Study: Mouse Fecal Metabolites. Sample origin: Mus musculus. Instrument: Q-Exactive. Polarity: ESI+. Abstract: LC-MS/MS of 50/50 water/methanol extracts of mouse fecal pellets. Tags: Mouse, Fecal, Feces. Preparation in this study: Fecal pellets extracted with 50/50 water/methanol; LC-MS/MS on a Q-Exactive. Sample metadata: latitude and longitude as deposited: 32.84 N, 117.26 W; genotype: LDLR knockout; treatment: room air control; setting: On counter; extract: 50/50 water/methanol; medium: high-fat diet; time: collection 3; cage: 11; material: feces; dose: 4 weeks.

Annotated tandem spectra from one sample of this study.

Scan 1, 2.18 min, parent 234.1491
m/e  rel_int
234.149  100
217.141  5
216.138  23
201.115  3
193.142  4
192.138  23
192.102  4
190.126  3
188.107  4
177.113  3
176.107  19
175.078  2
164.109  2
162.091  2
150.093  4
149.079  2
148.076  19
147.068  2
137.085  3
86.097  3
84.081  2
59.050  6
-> The ion is C14H20NO2+.
Assigned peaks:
  m/z 59.050 C3H7O+
  m/z 84.081 C5H10N+
  m/z 86.097 C5H12N+
  m/z 148.076 C9H10NO+
  m/z 162.091 C10H12NO+
  m/z 176.107 C11H14NO+
  m/z 188.107 C12H14NO+
  m/z 192.102 C11H14NO2+
  m/z 192.138 C12H18NO+
  m/z 216.138 C14H18NO+
  m/z 234.149 precursor

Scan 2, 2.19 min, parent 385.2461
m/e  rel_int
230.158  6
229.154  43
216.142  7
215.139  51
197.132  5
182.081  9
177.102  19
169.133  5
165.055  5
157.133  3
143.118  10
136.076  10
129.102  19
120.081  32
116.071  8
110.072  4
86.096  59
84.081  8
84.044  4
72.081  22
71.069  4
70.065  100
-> Likely formula C18H32N4O5 ([M+H]+, ion C18H33N4O5+).
Assigned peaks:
  m/z 70.065 C4H8N+
  m/z 72.081 C4H10N+
  m/z 84.044 C4H6NO+
  m/z 84.081 C5H10N+
  m/z 86.096 C5H12N+
  m/z 116.071 C5H10NO2+
  m/z 120.081 C8H10N+
  m/z 129.102 C6H13N2O+
  m/z 136.076 C8H10NO+
  m/z 143.118 C7H15N2O+
  m/z 165.055 C9H9O3+
  m/z 169.133 C9H17N2O+
  m/z 177.102 C10H13N2O+
  m/z 182.081 C9H12NO3+
  m/z 197.132 C15H17+
  m/z 215.139 C10H19N2O3+
  m/z 229.154 C11H21N2O3+

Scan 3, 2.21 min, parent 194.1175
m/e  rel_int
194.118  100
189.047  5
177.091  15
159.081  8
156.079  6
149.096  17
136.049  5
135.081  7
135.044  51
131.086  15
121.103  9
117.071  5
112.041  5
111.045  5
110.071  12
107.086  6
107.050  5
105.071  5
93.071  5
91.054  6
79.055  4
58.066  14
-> The ion is C11H16NO2+.
Assigned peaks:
  m/z 58.066 C3H8N+
  m/z 79.055 C6H7+
  m/z 91.054 C7H7+
  m/z 93.071 C7H9+
  m/z 105.071 C8H9+
  m/z 107.050 C7H7O+
  m/z 107.086 C8H11+
  m/z 111.045 C6H7O2+
  m/z 112.041 C5H6NO2+
  m/z 117.071 C9H9+
  m/z 131.086 C10H11+
  m/z 135.044 C8H7O2+
  m/z 135.081 C9H11O+
  m/z 149.096 C10H13O+
  m/z 159.081 C11H11O+
  m/z 177.091 C11H13O2+
  m/z 194.118 precursor

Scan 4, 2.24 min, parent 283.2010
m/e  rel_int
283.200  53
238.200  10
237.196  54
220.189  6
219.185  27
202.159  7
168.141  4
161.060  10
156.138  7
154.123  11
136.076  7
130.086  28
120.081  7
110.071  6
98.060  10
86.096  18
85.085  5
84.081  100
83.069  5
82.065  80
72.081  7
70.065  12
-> The ion is C15H27N2O3+.
Assigned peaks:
  m/z 70.065 C4H8N+
  m/z 72.081 C4H10N+
  m/z 82.065 C5H8N+
  m/z 84.081 C5H10N+
  m/z 86.096 C5H12N+
  m/z 98.060 C5H8NO+
  m/z 120.081 C8H10N+
  m/z 130.086 C6H12NO2+
  m/z 136.076 C8H10NO+
  m/z 154.123 C9H16NO+
  m/z 156.138 C9H18NO+
  m/z 202.159 C14H20N+
  m/z 219.185 C14H23N2+
  m/z 237.196 C14H25N2O+
  m/z 283.200 precursor

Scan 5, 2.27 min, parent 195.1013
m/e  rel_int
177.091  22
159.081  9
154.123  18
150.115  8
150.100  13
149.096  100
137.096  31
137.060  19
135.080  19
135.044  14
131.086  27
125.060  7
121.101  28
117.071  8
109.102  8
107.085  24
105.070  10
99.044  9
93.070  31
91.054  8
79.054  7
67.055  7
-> The ion is C11H15O3+.
Assigned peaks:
  m/z 67.055 C5H7+
  m/z 79.054 C6H7+
  m/z 91.054 C7H7+
  m/z 93.070 C7H9+
  m/z 99.044 C5H7O2+
  m/z 105.070 C8H9+
  m/z 107.085 C8H11+
  m/z 109.102 C8H13+
  m/z 125.060 C7H9O2+
  m/z 131.086 C10H11+
  m/z 135.044 C8H7O2+
  m/z 135.080 C9H11O+
  m/z 137.060 C8H9O2+
  m/z 137.096 C9H13O+
  m/z 149.096 C10H13O+
  m/z 159.081 C11H11O+
  m/z 177.091 C11H13O2+

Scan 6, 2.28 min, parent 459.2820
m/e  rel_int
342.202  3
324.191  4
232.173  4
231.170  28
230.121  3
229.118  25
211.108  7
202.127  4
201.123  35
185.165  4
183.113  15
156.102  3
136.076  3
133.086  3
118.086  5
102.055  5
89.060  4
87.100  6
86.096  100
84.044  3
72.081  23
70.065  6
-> Likely formula C21H38N4O7 ([M+H]+, ion C21H39N4O7+).
Candidates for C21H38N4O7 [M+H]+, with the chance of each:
  CC(C)CC(NC(=O)C(NC(=O)C(N)CCC(=O)O)C(C)C)C(=O)NC(C(=O)O)C(C)C (in silico): 16%
  other: 84%
Assigned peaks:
  m/z 70.065 C4H8N+
  m/z 72.081 C4H10N+
  m/z 86.096 C5H12N+
  m/z 89.060 C4H9O2+
  m/z 102.055 C4H8NO2+
  m/z 118.086 C5H12NO2+
  m/z 183.113 C9H15N2O2+
  m/z 185.165 C10H21N2O+
  m/z 201.123 C9H17N2O3+
  m/z 211.108 C10H15N2O3+
  m/z 229.118 C10H17N2O4+
  m/z 231.170 C11H23N2O3+

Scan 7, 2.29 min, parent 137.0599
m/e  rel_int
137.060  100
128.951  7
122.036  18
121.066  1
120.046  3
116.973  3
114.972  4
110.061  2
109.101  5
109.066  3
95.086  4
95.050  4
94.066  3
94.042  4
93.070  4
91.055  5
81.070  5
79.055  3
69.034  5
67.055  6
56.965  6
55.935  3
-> The ion is C8H9O2+.
Assigned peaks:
  m/z 67.055 C5H7+
  m/z 69.034 C4H5O+
  m/z 79.055 C6H7+
  m/z 81.070 C6H9+
  m/z 91.055 C7H7+
  m/z 93.070 C7H9+
  m/z 95.050 C6H7O+
  m/z 137.060 precursor

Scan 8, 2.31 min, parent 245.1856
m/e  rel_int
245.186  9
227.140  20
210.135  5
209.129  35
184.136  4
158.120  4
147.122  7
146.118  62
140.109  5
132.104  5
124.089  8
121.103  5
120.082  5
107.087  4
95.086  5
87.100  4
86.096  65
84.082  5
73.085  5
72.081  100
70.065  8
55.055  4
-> Likely formula C12H24N2O3 ([M+H]+, ion C12H25N2O3+).
Assigned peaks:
  m/z 55.055 C4H7+
  m/z 70.065 C4H8N+
  m/z 72.081 C4H10N+
  m/z 84.082 C5H10N+
  m/z 86.096 C5H12N+
  m/z 95.086 C7H11+
  m/z 146.118 C7H16NO2+
  m/z 245.186 precursor
